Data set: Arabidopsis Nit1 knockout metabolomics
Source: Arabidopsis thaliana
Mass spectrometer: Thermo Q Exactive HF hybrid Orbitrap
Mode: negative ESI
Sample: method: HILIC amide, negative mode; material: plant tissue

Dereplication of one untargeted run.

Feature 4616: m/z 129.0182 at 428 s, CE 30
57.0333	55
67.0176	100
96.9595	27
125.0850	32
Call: The ion is C5H5O4-.

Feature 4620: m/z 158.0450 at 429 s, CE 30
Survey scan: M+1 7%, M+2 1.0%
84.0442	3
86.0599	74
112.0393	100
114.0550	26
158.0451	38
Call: The ion is C6H8NO4-.

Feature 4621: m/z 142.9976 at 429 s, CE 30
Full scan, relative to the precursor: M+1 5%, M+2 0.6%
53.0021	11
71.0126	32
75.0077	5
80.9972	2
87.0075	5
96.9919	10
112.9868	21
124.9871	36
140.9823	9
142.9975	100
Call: The ion is C5H3O5-.

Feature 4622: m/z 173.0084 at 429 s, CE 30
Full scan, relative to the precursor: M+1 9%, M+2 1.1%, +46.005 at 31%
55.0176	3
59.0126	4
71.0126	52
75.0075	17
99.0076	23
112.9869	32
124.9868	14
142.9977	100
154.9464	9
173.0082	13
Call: [M-H]-, C6H6O6, O=C1OC(C(O)CO)C(=O)C1=O, Dehydroascorbic acid [level 2]

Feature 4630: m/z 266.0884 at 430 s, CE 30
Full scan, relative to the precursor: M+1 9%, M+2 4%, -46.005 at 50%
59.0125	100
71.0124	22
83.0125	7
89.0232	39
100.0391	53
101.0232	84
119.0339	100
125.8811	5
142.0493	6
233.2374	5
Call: [M+HCOO]-, C8H15NO6, CC(O)=NC1C(O)OC(CO)C(O)C1O, N-acetylglucosamine [level 2] Ambiguous: N-Acetyl-D-Mannosamine (CC(O)=NC(C=O)C(O)C(O)C(O)CO) fits too.
